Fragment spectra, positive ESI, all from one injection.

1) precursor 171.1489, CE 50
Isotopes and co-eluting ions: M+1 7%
46.0651 98 C2H8N+
55.0543 36 C4H7+
72.0444 100 C3H6NO+ (loss of C6H13N)
89.0710 64 C3H9N2O+ (loss of C6H10)
102.9926 24
109.9920 21
171.1497 49 precursor
Annotation?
Best structure, with high confidence: 3-Cyclohexyl-1,1-dimethylurea, CN(C)C(=O)NC1CCCCC1 (C9H18N2O, [M+H]+). Likely class: Organic carbonic acids and derivatives. Elutes at 373 s.
Chance of each structure for C9H18N2O [M+H]+: 3-Cyclohexyl-1,1-dimethylurea, CN(C)C(=O)NC1CCCCC1, p=90%; none of these, p=10%

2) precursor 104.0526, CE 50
56.0464 11
56.0494 60 C3H6N+ (loss of CH4S)
58.0651 29 C3H8N+ (loss of CH2S)
60.0808 25 C3H10N+ (loss of CS)
61.0105 100 C2H5S+ (loss of C2H5N)
Annotation?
Ion formula C4H10NS+; adduct and structure open. May be an in-source fragment. Elutes at 373 s.

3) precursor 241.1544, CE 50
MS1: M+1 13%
58.0651 23 C3H8N+
70.0651 3 C4H8N+
84.0807 9 C5H10N+
98.0965 1 C6H12N+
128.1069 3 C7H14NO+
144.1020 1
168.1019 1 C9H14NO2+ (loss of C3H7NO)
196.0968 5 C10H14NO3+ (loss of C2H7N)
241.1546 100 precursor
Best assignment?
Ion formula C12H21N2O3+; adduct and structure open. Likely class: Carboxylic acids and derivatives. Elutes at 374 s.
Chance of each structure: N,N-dimethyl-prolyl-proline, C[N+]1(C)CCCC1C(=O)N1CCCC1C(=O)O as [M]+, p=30%; CN(C)CCC=CC(=O)N1CCCC1C(=O)O as [M+H]+ (in silico), p=3%; none of these, p=67%

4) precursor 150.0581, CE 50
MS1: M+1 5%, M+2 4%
44.0495 3
56.0494 100 C3H6N+ (loss of C2H6O2S)
61.0106 62 C2H5S+ (loss of C3H7NO2)
70.0649 12
74.0236 7 C2H4NO2+ (loss of C3H8S)
74.0601 4 C3H8NO+ (loss of C2H4OS)
84.0447 4 C4H6NO+ (loss of CH6OS)
87.0262 8 C4H7S+ (loss of CH5NO2)
88.0758 6
102.0550 16 C4H8NO2+ (loss of CH4S)
104.0527 52 C4H10NS+ (loss of CH2O2)
132.1020 11
133.0317 32 C5H9O2S+ (loss of NH3)
150.0583 10 precursor
Which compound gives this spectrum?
Putatively Methionine (C5H11NO2S, [M+H]+): C(N)(CCSC)C(=O)O. Elutes at 374 s.

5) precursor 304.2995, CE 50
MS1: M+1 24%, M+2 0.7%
58.0651 38 C3H8N+
80.9688 3
91.0542 100 C7H7+
212.2376 24 C14H30N+ (loss of C7H8)
304.3000 54 precursor
Which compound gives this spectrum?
Benzododecinium, CCCCCCCCCCCC[N+](C)(C)Cc1ccccc1 or a close isomer (C21H38N, [M]+). Elutes at 374 s.
Chance of each structure for C21H38N [M]+: Benzododecinium, CCCCCCCCCCCC[N+](C)(C)Cc1ccccc1, p=97%; none of these, p=3%

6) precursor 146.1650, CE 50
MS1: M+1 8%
58.0652 11 C3H8N+ (loss of C4H12N2)
72.0807 100 C4H10N+ (piece *CCCCN)
77.0430 4
84.0807 5
112.1120 18
129.1390 10 C7H17N2+ (loss of NH3)
146.1654 8 precursor
What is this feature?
C7H19N3, seen as [M+H]+. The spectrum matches spermidine, NCCCCNCCCN (MSI level 2). Belongs to Organic nitrogen compounds / Organonitrogen compounds. Elutes at 375 s.

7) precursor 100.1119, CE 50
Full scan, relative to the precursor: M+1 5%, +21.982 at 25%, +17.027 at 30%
41.9196 13
55.0543 34 C4H7+ (loss of C2H7N)
83.0855 23 C6H11+ (loss of NH3)
100.1120 100 precursor
Annotation?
Ion formula C6H14N+; adduct and structure open. Elutes at 375 s.

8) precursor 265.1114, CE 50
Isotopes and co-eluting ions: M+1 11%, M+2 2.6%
55.0250 8
60.8891 10
81.0446 19 C4H5N2+
122.0711 100 C6H8N3+
144.0482 26 C6H10NOS+
What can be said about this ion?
Ion formula C12H17N4OS+; adduct and structure open. Likely class: Diazines. Elutes at 376 s.

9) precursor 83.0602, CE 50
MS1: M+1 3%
42.0338 100 C2H4N+ (loss of C2H3N)
83.0603 20 precursor
What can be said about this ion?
Ion formula C4H7N2+; adduct and structure open. Elutes at 376 s.

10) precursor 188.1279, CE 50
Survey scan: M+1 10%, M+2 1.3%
58.0651 76 C3H8N+
114.0913 16 C6H12NO+ (loss of C3H6O2)
170.1173 4 C9H16NO2+ (loss of H2O)
188.1281 100 precursor
What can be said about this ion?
Ion formula C9H18NO3+; adduct and structure open. Elutes at 377 s.

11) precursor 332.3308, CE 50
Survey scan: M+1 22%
58.0651 41 C3H8N+
91.0542 100 C7H7+
240.2685 23 C16H34N+ (loss of C7H8)
332.3312 64 precursor
Which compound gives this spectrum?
Ion formula C23H42N+; adduct and structure open. Likely class: Benzene and substituted derivatives. Elutes at 377 s.

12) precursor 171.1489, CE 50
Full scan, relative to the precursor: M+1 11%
46.0652 62 C2H8N+
55.0544 28 C4H7+
72.0445 100 C3H6NO+ (loss of C6H13N)
89.0708 34 C3H9N2O+ (loss of C6H10)
159.8234 19
171.1491 52 precursor
Annotation?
Best structure, with high confidence: 3-Cyclohexyl-1,1-dimethylurea, CN(C)C(=O)NC1CCCCC1 (C9H18N2O, [M+H]+). Likely class: Organic carbonic acids and derivatives. Elutes at 378 s.
Chance of each structure for C9H18N2O [M+H]+: 3-Cyclohexyl-1,1-dimethylurea, CN(C)C(=O)NC1CCCCC1, p=91%; none of these, p=9%

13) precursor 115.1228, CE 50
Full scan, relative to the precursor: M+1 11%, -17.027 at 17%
55.0539 17 C4H7+ (loss of C2H8N2)
62.0790 17
72.0808 100 C4H10N+ (loss of C2H5N)
115.1227 17 precursor
Identity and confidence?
Ion formula C6H15N2+; adduct and structure open. Elutes at 378 s.
Chance of each structure for C6H14N2 [M+H]+: 1-ethylpiperazine, CCN1CCNCC1, p=10%; none of these, p=90%

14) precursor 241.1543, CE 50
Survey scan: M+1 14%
58.0651 22 C3H8N+
70.0651 3 C4H8N+
84.0807 9 C5H10N+
98.0962 2 C6H12N+
128.1070 3 C7H14NO+
144.1020 1 C7H14NO2+ (loss of C5H7NO)
168.1022 1
196.0970 5 C10H14NO3+ (loss of C2H7N)
241.1546 100 precursor
What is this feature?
Ion formula C12H21N2O3+; adduct and structure open. Likely class: Carboxylic acids and derivatives. Elutes at 378 s.
Chance of each structure: N,N-dimethyl-prolyl-proline, C[N+]1(C)CCCC1C(=O)N1CCCC1C(=O)O as [M]+, p=30%; CN(C)CCC=CC(=O)N1CCCC1C(=O)O as [M+H]+ (in silico), p=3%; none of these, p=67%

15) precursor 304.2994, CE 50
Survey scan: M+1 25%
58.0651 39 C3H8N+
91.0541 100 C7H7+
212.2371 26 C14H30N+ (loss of C7H8)
304.2997 67 precursor
Best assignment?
Ion formula C21H38N+; adduct and structure open. Likely class: Benzene and substituted derivatives. Elutes at 379 s.

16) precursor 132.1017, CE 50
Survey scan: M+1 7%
44.0494 10 C2H6N+ (loss of C4H8O2)
69.0699 9 C5H9+ (loss of CH5NO2)
86.0963 100 C5H12N+ (loss of CH2O2)
132.1021 7 precursor
Annotation?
Formula C6H13NO2, ion [M+H]+. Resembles Leucine (CC(C)CC(N)C(=O)O) but not peak for peak; possibly an isomer. The spectrum does not separate it from Norleucine (CCCCC(N)C(=O)O). Compound class: Carboxylic acids and derivatives. Elutes at 379 s.

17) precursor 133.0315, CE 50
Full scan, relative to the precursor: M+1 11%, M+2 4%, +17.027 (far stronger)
44.9793 21 CHS+ (loss of C4H8O2)
61.0106 86 C2H5S+ (loss of C3H4O2)
85.0285 9 C4H5O2+ (loss of CH4S)
87.0262 100 C4H7S+ (loss of CH2O2)
87.1000 26
130.0520 9
133.0320 42 precursor
Annotation?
Ion formula C5H9O2S+; adduct and structure open. Elutes at 380 s.

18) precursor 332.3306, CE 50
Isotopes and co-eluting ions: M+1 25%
58.0651 42 C3H8N+
91.0541 100 C7H7+
240.2681 24 C16H34N+ (loss of C7H8)
332.3311 84 precursor
What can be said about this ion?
Ion formula C23H42N+; adduct and structure open. Likely class: Benzene and substituted derivatives. Elutes at 381 s.

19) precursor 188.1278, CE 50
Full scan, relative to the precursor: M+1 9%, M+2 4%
58.0651 61 C3H8N+
69.8877 2
75.0292 2
114.0912 30 C6H12NO+ (loss of C3H6O2)
188.1280 100 precursor
What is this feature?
Ion formula C9H18NO3+; adduct and structure open. Elutes at 381 s.

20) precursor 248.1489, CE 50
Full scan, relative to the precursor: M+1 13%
60.0810 10 C3H10N+
85.0283 100 C4H5O2+
88.1162 7
100.8589 9
103.0395 9 C4H7O3+
240.1706 8
248.1502 19 precursor
What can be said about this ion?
[M+H]+ of CAR 4:0;O, C11H21NO5 (rule-based lipid annotation). The places of the oxygens and of any double bond are not determined. Elutes at 381 s.

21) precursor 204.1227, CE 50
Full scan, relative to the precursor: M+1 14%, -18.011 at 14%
47.9532 16
65.8847 16
85.0283 100 C4H5O2+
150.0357 15
What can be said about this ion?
Ion formula C9H18NO4+; adduct and structure open. Elutes at 381 s.

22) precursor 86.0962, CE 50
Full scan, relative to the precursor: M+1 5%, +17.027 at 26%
44.0495 60 C2H6N+ (loss of C3H6)
69.0701 55 C5H9+ (loss of NH3)
79.0505 25
86.0964 100 precursor
Which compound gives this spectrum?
Ion formula C5H12N+; adduct and structure open. May be an in-source fragment. Elutes at 382 s.

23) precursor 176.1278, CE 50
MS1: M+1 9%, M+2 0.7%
43.0179 2 C2H3O+
45.0334 22 C2H5O+
55.0178 5 C3H3O+
58.0651 16 C3H8N+
59.0730 3
60.0808 8 C3H10N+
85.0287 2 C4H5O2+ (loss of C4H13NO)
87.0442 2 C4H7O2+ (loss of C4H11NO)
93.8950 1
99.0446 1 C5H7O2+ (loss of C3H11NO)
100.1120 15 C6H14N+ (loss of C2H4O3)
102.0910 2 C5H12NO+ (loss of C3H6O2)
117.0543 7 C5H9O3+ (loss of C3H9N)
144.1016 10 C7H14NO2+ (loss of CH4O)
176.1281 100 precursor
Which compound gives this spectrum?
Ion formula C8H18NO3+; adduct and structure open. Elutes at 382 s.

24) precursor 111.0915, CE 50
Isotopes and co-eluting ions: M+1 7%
47.9140 1
59.0242 1
70.0651 21 C4H8N+ (loss of C2H3N)
95.9063 1
111.0916 100 precursor
Which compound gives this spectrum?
Ion formula C6H11N2+; adduct and structure open. Elutes at 382 s.

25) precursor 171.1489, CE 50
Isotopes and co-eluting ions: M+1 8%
46.0652 100 C2H8N+
52.0763 21
55.0543 39 C4H7+
72.0446 77 C3H6NO+ (loss of C6H13N)
83.0852 23 C6H11+ (piece *C1CCCCC1)
89.0712 61 C3H9N2O+ (loss of C6H10)
171.1497 44 precursor
What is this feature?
Best structure, with high confidence: 3-Cyclohexyl-1,1-dimethylurea, CN(C)C(=O)NC1CCCCC1 (C9H18N2O, [M+H]+). Likely class: Organic carbonic acids and derivatives. Elutes at 382 s.
Chance of each structure for C9H18N2O [M+H]+: 3-Cyclohexyl-1,1-dimethylurea, CN(C)C(=O)NC1CCCCC1, p=92%; none of these, p=8%

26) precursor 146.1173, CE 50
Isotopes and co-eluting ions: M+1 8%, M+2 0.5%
43.0178 20 C2H3O+
45.0334 10 C2H5O+
60.0807 50 C3H10N+ (loss of C4H6O2)
87.0440 97 C4H7O2+ (loss of C3H9N)
146.1175 100 precursor
What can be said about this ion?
Ion formula C7H16NO2+; adduct and structure open. Elutes at 383 s.

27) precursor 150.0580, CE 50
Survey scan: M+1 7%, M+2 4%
42.0337 12 C2H4N+
45.0335 23 C2H5O+
55.9130 5
56.0494 100 C3H6N+ (loss of C2H6O2S)
61.0105 62 C2H5S+ (loss of C3H7NO2)
70.0651 68 C4H8N+ (loss of CH4O2S)
87.0264 17 C4H7S+ (loss of CH5NO2)
88.0757 50 C4H10NO+ (loss of CH2OS)
102.0553 16 C4H8NO2+ (loss of CH4S)
104.0529 55 C4H10NS+ (loss of CH2O2)
114.0915 16
132.1019 68
133.0318 45 C5H9O2S+ (loss of NH3)
150.0563 10
Best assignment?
Best structure, with high confidence: Methionine, CSCCC(N)C(=O)O (C5H11NO2S, [M+H]+). Likely class: Carboxylic acids and derivatives. Elutes at 383 s.
Chance of each structure for C5H11NO2S [M+H]+: Methionine, CSCCC(N)C(=O)O, p=93%; none of these, p=7%

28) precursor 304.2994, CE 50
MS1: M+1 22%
58.0651 33 C3H8N+
91.0542 100 C7H7+
212.2383 20
304.3000 52 precursor
What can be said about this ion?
Benzododecinium, CCCCCCCCCCCC[N+](C)(C)Cc1ccccc1 or a close isomer (C21H38N, [M]+). Likely class: Benzene and substituted derivatives. Elutes at 383 s.
Chance of each structure for C21H38N [M]+: Benzododecinium, CCCCCCCCCCCC[N+](C)(C)Cc1ccccc1, p=97%; none of these, p=3%

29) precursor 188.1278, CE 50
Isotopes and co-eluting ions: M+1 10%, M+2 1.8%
58.0651 23 C3H8N+
114.0913 32 C6H12NO+ (loss of C3H6O2)
188.1280 100 precursor
What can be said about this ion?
Likely formula C9H17NO3 ([M+H]+, ion C9H18NO3+). Elutes at 386 s.
Chance of each structure: (4,4-dimethylmorpholin-4-ium-2-yl) propanoate, CCC(=O)OC1C[N+](C)(C)CCO1 as [M]+, p=15%; ethyl 2-(cyclopropylamino)-3-methoxypropanoate, CCOC(=O)C(COC)NC1CC1 as [M+H]+, p=5%; none of these, p=80%

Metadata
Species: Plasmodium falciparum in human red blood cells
Mass spectrometer: Thermo Orbitrap Exploris 240
Run details: time: 12 h; material: red blood cells; dose: 41 µM; strain: PfD7-GFP; health: infected; chromatography: HILIC; Atlantis Premier BEH Z-HILIC (100 x 2.1mm, 1.7um)
Title: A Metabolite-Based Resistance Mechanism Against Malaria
